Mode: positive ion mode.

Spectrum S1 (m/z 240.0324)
- INTENSE (30-100%): 240.0326 [C10H10NO4S+ precursor]
- MODERATE (5-30%): 165.0246 [C8H7NOS+•]	194.0274 [C9H8NO2S+ loss of CH2O2]
- FAINT (0-5%): 107.0860	124.0398	147.1172	194.1169	197.0447	222.0224 [C10H8NO3S+ loss of H2O]
Annotation?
Ion C10H10NO4S+, likely [M+H]+ of C10H9NO4S; structure open. Eluted at 9.8 min.
Ranked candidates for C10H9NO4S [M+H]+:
3-(1,3-benzothiazol-6-yl)-2,3-dihydroxypropanoic acid, O=C(O)C(O)C(O)c1ccc2ncsc2c1, p=6%
3-(1,3-benzothiazol-2-yl)-2,3-dihydroxypropanoic acid, O=C(O)C(O)C(O)c1nc2ccccc2s1, p=5%
none of these, p=89%

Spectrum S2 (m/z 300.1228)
- INTENSE (30-100%): 89.0604	197.0966 [C14H13O+]	254.1180 [C16H16NO2+ loss of CH2O2]
- MODERATE (5-30%): 84.0815 [C5H10N+]	86.0971 [C5H12N+]	88.0400 [C3H6NO2+]	107.0497 [C7H7O+]	110.0718	131.0495 [C9H7O+]	132.0812 [C9H10N+]	133.0525	133.0862	134.0603 [C8H8NO+]	177.1128	203.1071 [C13H15O2+ loss of C4H3NO2]	236.1077 [C16H14NO+ loss of CH2O2 + H2O]	247.1333	265.1442
- FAINT (0-5%): 70.0660	91.0548	103.0546	119.0859	120.0812	135.0808 [C9H11O+]	141.0656	151.0631	156.0768	175.0762	175.1117	183.0592	201.1277	217.1229	229.1223	282.1097	283.0725	283.1755
What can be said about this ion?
Ion C17H18NO4+, likely [M+H]+ of C17H17NO4; structure open. Eluted at 9.9 min.
Ranked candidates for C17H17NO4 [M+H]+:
N-(phenoxyacetyl)phenylalanine, O=C(COc1ccccc1)NC(Cc1ccccc1)C(=O)O, p=11%
O=C(CNC(Cc1ccccc1)C(=O)O)c1ccc(O)cc1 (in silico), p=5%
O=C(O)C(Cc1ccccc1)N=CCc1cc(O)ccc1O, p=3%
none of these, p=81%

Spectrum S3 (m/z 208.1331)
- INTENSE (30-100%): 162.1279 [C11H16N+ loss of CH2O2]
- MODERATE (5-30%): 91.0548 [C7H7+]	145.1014 [C11H13+ loss of CH5NO2]	162.0552	208.1329 [C12H18NO2+ precursor]
- FAINT (0-5%): 148.0479	149.0600	149.0964	190.0496	190.0846
Annotation?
Composition C12H18NO2+; not identified further. Eluted at 9.9 min.

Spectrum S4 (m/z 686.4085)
- INTENSE (30-100%): 86.0971 [C5H12N+]	244.0930 [C9H14N3O5+]	357.1772
- MODERATE (5-30%): 72.0816 [C4H10N+]	173.0560 [C6H9N2O4+]	185.1652 [C10H21N2O+]	199.0719 [C8H11N2O4+]	213.1601 [C11H21N2O2+]	216.0983 [C8H14N3O4+]	227.1757 [C12H23N2O2+]	242.1502 [C11H20N3O3+]	286.1403 [C12H20N3O5+]	312.1558 [C14H22N3O5+]	329.1826
- FAINT (0-5%): 199.1810 [C11H23N2O+]	217.1552 [C10H21N2O3+]	298.1402 [C13H20N3O5+]	311.1720	339.1669	343.1617	411.2241	442.2674	470.2624 [C21H36N5O7+]
What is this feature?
Ion C31H56N7O10+, likely [M+H]+ of C31H55N7O10; structure open. Eluted at 10.0 min.

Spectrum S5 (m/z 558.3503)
- INTENSE (30-100%): 72.0816 [C4H10N+]	86.0971 [C5H12N+]	181.0500 [C9H9O4+]	187.1081 [C8H15N2O3+]	215.1031 [C9H15N2O4+]
- MODERATE (5-30%): 151.0393 [C8H7O3+]	185.1654 [C10H21N2O+]	201.1239 [C9H17N2O3+]	213.1602 [C11H21N2O2+]	229.1188 [C10H17N2O4+]	245.1864 [C12H25N2O3+]	314.1717 [C14H24N3O5+]
- FAINT (0-5%): 70.0660 [C4H8N+]	116.0709	146.0605	269.1502 [C13H21N2O4+]	328.1874 [C15H26N3O5+]
Annotation?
Ion C26H48N5O8+, likely [M+H]+ of C26H47N5O8; structure open. Eluted at 10.1 min.

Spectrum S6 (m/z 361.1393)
- INTENSE (30-100%): 255.1134 [C15H15N2O2+]	273.1240 [C15H17N2O3+ loss of C3H4O3]	283.1085 [C16H15N2O3+ loss of C2H6O3]	301.1190 [C16H17N2O4+ loss of C2H4O2]
- MODERATE (5-30%): 70.0660 [C4H8N+]	72.0816 [C4H10N+]	86.0971 [C5H12N+]	104.0535	116.0710 [C5H10NO2+]	178.0867 [C10H12NO2+]	213.1029 [C13H13N2O+]	227.1184 [C14H15N2O+]	315.1337 [C17H19N2O4+ loss of CH2O2]	333.1451 [C17H21N2O5+ loss of CO]	343.0925	343.1301 [C18H19N2O5+ loss of H2O]	361.1404 [C18H21N2O6+ precursor]
- FAINT (0-5%): 81.0707	84.0814 [C5H10N+]	93.0704 [C7H9+]	95.0499	95.0861	97.0654 [C6H9O+]	107.0861	109.0654	123.0808	135.0808	146.0603	153.0914	188.0714	199.1246	201.1237	271.1080	274.1287
Best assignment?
Ion C18H21N2O6+, likely [M+H]+ of C18H20N2O6; structure open. Eluted at 10.1 min.

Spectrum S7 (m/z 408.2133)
- INTENSE (30-100%): 86.0971 [C5H12N+]
- MODERATE (5-30%): 120.0812 [C8H10N+]	166.0865 [C9H12NO2+]
- FAINT (0-5%): 69.0707	243.1344 [C11H19N2O4+]	279.1713
Identity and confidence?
Ion C20H30N3O6+, likely [M+H]+ of C20H29N3O6; structure open. Class: Carboxylic acids and derivatives. Eluted at 10.2 min.
Ranked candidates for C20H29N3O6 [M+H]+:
CC(C)CC(NC(=O)CCC(N)C(=O)O)C(=O)NC(Cc1ccccc1)C(=O)O (in silico), p=20%
CCC(C)C(NC(=O)CCC(N)C(=O)O)C(=O)NC(Cc1ccccc1)C(=O)O, p=12%
none of these, p=68%

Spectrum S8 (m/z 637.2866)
- INTENSE (30-100%): 166.0864 [C9H12NO2+]	311.1393 [C18H19N2O3+]	337.1185 [C19H17N2O4+]	452.2186 [C25H30N3O5+]
- MODERATE (5-30%): 140.0707 [C7H10NO2+]	148.0758 [C9H10NO+]	164.0707 [C9H10NO2+]	174.0551 [C10H8NO2+]	261.1236 [C14H17N2O3+]	287.1393 [C16H19N2O3+]	297.1238 [C17H17N2O3+]	307.1657 [C16H23N2O4+]	312.1470 [C15H22NO6+]	313.1185 [C17H17N2O4+]	313.1551 [C18H21N2O3+]	338.1262 [C16H20NO7+]	339.1341 [C19H19N2O4+]	385.1397 [C20H21N2O6+]	478.1982 [C26H28N3O6+]
- FAINT (0-5%): 124.0760	246.0763	285.1236	289.1550 [C16H21N2O3+]	357.1449	453.2232	460.1883 [C26H26N3O5+]	479.2050 [C23H31N2O9+]
What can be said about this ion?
Ion C33H41N4O9+, likely [M+H]+ of C33H40N4O9; structure open. Eluted at 10.3 min.
Ranked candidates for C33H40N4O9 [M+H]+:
CC1=C(CCC(=O)O)C(=Cc2[nH]c(CC3NC(=O)C(C(O)CO)=C3C)c(C)c2CCC(=O)O)N=C1C=C1NC(=O)C(C)=C1CCO (in silico), p=6%
Cc1c(C=O)[nH]c(Cc2[nH]c3c(c2C)C(=O)C(C(=O)O)C3c2[nH]c(CC3NC(=O)C(CO)C3C)c(C)c2CCC(=O)O)c1CCO (in silico), p=4%
none of these, p=90%

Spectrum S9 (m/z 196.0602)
- INTENSE (30-100%): 150.0552 [C8H8NO2+ loss of CH2O2]	178.0501 [C9H8NO3+ loss of H2O]
- FAINT (0-5%): 122.0604
What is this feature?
Ion C9H10NO4+, likely [M+H]+ of C9H9NO4; structure open. Eluted at 10.3 min.
Ranked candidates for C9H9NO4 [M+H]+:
2-Hydroxy-7-methoxy-2H-1,4-benzoxazin-3(4H)-one, COc1ccc2c(c1)OC(O)C(=O)N2, p=44%
none of these, p=56%

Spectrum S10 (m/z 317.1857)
- INTENSE (30-100%): 84.0815 [C5H10N+]	188.1074 [C12H14NO+]
- MODERATE (5-30%): 86.0972 [C5H12N+]	137.0964 [C9H13O+]	161.0964 [C11H13O+]	165.0914 [C10H13O2+]	169.0978 [C8H13N2O2+]	253.1702 [C17H21N2+ loss of CH2O2 + H2O]	253.1959	271.1092	271.1814 [C17H23N2O+ loss of CH2O2]	317.1861 [C18H25N2O3+ precursor]
- FAINT (0-5%): 81.0706 [C6H9+]	93.0705	95.0861 [C7H11+]	97.0654 [C6H9O+]	105.0705	107.0496 [C7H7O+]	107.0861	109.0654 [C7H9O+]	109.1016 [C8H13+]	111.0445	119.0858	129.0550	130.0504	133.1016	147.0810	158.0815 [C7H12NO3+]	161.1326	225.1107	271.2072	299.2018
Annotation?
Formula C18H24N2O3 ([M+H]+), rings plus double bonds: 8. No structure assigned. Eluted at 10.4 min.

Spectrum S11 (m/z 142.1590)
- INTENSE (30-100%): 55.0552 [C4H7+ loss of C5H13N]	69.0707 [C5H9+ loss of C4H11N]	83.0862 [C6H11+ loss of C3H9N]	97.1018 [C7H13+ loss of C2H7N]	142.1593 [C9H20N+ precursor]
- MODERATE (5-30%): 57.0708 [C4H9+ loss of C5H11N]	67.0551 [C5H7+ loss of C4H13N]	71.0499	79.0549	81.0705	83.0499	85.0655	96.0894	97.0654	107.0861	125.0601	125.0964
- FAINT (0-5%): 69.0343	73.0656	82.0739	85.0290	113.9641	125.0712
Which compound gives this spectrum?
Composition C9H20N+; not identified further. Possibly formed in the source. Eluted at 10.5 min.

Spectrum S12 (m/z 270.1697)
- INTENSE (30-100%): 252.1596 [C14H22NO3+ loss of H2O]	270.1705 [C14H24NO4+ precursor]
- MODERATE (5-30%): 70.0660 [C4H8N+]	116.0710 [C5H10NO2+]	154.1229	234.1488
- FAINT (0-5%): 224.1646 [C13H22NO2+ loss of CH2O2]
Annotation?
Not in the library, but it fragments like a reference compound (CCCCCC(O)C=CCN1CCCC1C(=O)O) offset by +13.9793 = +O -H2. 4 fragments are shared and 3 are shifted. Likely C14H23NO4, observed as [M+H]+. Probably CH2 oxidized to a carbonyl; the site is not known. The link is tentative. Eluted at 10.5 min.

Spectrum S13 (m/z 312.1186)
- INTENSE (30-100%): 165.0661 [C8H9N2O2+]	183.0768 [C8H11N2O3+]	266.1141 [C12H16N3O4+ loss of CH2O2]	294.1085 [C13H16N3O5+ loss of H2O]	312.1197 [C13H18N3O6+ precursor]
- MODERATE (5-30%): 109.0765 [C6H9N2+]	137.0711 [C7H9N2O+]	155.0819 [C7H11N2O2+]	182.0930 [C8H12N3O2+]	220.1090 [C11H14N3O2+ loss of C2H4O4]	238.1190 [C11H16N3O3+ loss of C2H2O3]	248.1037 [C12H14N3O3+ loss of CH2O2 + H2O]	251.0578	252.0482	294.0788	294.2178
- FAINT (0-5%): 81.0705	84.0450 [C4H6NO+]	139.0867 [C7H11N2O+]	250.0518	250.1211
Best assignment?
Formula C13H17N3O6 ([M+H]+), rings plus double bonds: 7. No structure assigned. Eluted at 10.6 min.

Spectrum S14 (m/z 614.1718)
- INTENSE (30-100%): 175.0392 [C10H7O3+]	207.0654 [C11H11O4+]
- MODERATE (5-30%): 147.0443 [C9H7O2+]	181.0499 [C9H9O4+]
- FAINT (0-5%): 119.0495 [C8H7O+]
Annotation?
Ion C26H32NO16+, likely [M+NH4]+ of C26H28O16; structure open. Class: Organooxygen compounds. Eluted at 10.7 min.

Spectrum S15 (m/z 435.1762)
- INTENSE (30-100%): 57.0344 [C3H5O+]	75.0448 [C3H7O2+]	93.0552 [C3H9O3+]	106.0656 [C7H8N+]	132.0447 [C8H6NO+]
- MODERATE (5-30%): 150.0553 [C8H8NO2+]	206.0817 [C11H12NO3+]	225.1026 [C14H13N2O+]	269.0927 [C15H13N2O3+]	325.1192 [C18H17N2O4+]	417.1660 [C21H25N2O7+ loss of H2O]
- FAINT (0-5%): 343.1300 [C18H19N2O5+ loss of C3H8O3]
What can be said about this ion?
Ion C21H27N2O8+, likely [M+H]+ of C21H26N2O8; structure open. Class: Benzene and substituted derivatives. Eluted at 10.7 min.
Ranked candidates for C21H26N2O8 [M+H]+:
O=C(Nc1ccc(Cc2ccc(NC(=O)OC(CO)CO)cc2)cc1)OC(CO)CO, p=10%
O=C(Nc1ccc(Cc2ccc(NC(=O)OCC(O)CO)cc2)cc1)OCC(O)CO (in silico), p=9%
none of these, p=81%

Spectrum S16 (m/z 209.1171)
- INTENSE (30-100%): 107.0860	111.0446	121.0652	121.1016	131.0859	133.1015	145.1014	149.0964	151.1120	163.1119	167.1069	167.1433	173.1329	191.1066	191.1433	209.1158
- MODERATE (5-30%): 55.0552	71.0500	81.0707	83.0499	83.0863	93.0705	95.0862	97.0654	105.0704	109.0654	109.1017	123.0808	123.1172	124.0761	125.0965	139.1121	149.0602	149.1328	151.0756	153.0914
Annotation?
Not annotated. Eluted at 10.8 min.

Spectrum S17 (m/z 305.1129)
- INTENSE (30-100%): 159.0920 [C10H11N2+ tryptophan immonium]	188.0710 [C11H10NO2+ from *C(Cc1c[nH]c2ccccc12)C(=O)O]	259.1084 [C14H15N2O3+ loss of CH2O2]
- MODERATE (5-30%): 97.0654	101.0239 [C4H5O3+]	115.0758	130.0655 [C9H8N+ indolylmethyl (quinolinium)]	141.0914	146.0604 [C9H8NO+]	174.0553	187.0871 [C11H11N2O+]	205.0979 [C11H13N2O2+]	241.0975 [C14H13N2O2+ loss of CH2O2 + H2O]	269.0931 [C15H13N2O3+ loss of 2 H2O]	287.1040 [C15H15N2O4+ loss of H2O]
- FAINT (0-5%): 81.0706	95.0497	95.0861	132.0811 [C9H10N+ from *Cc1c[nH]c2ccccc12]	170.0602 [C11H8NO+]
Best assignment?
Putatively 2-(3-carboxypropanoylamino)-3-indol-3-ylpropanoic acid (C15H16N2O5, [M+H]+): O=C(O)CCC(O)=NC(Cc1c[nH]c2ccccc12)C(=O)O Stereochemistry is not determined. Belongs to Organic acids and derivatives / Carboxylic acids and derivatives. Eluted at 10.8 min.

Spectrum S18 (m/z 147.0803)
- INTENSE (30-100%): 91.0548 [C7H7+ loss of C3H4O]	119.0858 [C9H11+ loss of CO]	129.0701 [C10H9+ loss of H2O]	147.0806 [C10H11O+ precursor]
- MODERATE (5-30%): 84.0814	87.0446	105.0704 [C8H9+ loss of C2H2O]	106.9050	117.0703 [C9H9+ loss of CH2O]	119.0494 [C8H7O+ loss of C2H4]	123.9647	128.0623
- FAINT (0-5%): 69.0343 [C4H5O+ loss of C6H6]	69.0705	79.0549 [C6H7+ loss of C4H4O]	93.0704	101.0599	103.0546 [C8H7+ loss of C2H4O]	130.0865	132.0571
Best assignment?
Composition C10H11O+; not identified further. Class: Benzene and substituted derivatives. Eluted at 10.9 min.
Ranked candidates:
2-Methyl-3-phenyl-2-propenal, CC(C=O)=Cc1ccccc1 as [M+H]+, p=30%
5-(cyclopenten-1-yl)-4-hydroxycyclopent-2-en-1-one, O=C1C=CC(O)C1C1=CCCC1 as [M+H-H2O]+, p=8%
2-phenylbut-3-enal, C=CC(C=O)c1ccccc1 as [M+H]+, p=5%
none of these, p=57%

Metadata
Sample origin: Mus musculus
MS platform: Q-Exactive
Study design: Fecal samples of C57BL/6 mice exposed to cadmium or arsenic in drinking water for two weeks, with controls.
Material: feces
Medium: drinking water
Time: 2 weeks exposure
Method: nanoLC Q-Exactive positive DDA
Strain: C57BL/6
Data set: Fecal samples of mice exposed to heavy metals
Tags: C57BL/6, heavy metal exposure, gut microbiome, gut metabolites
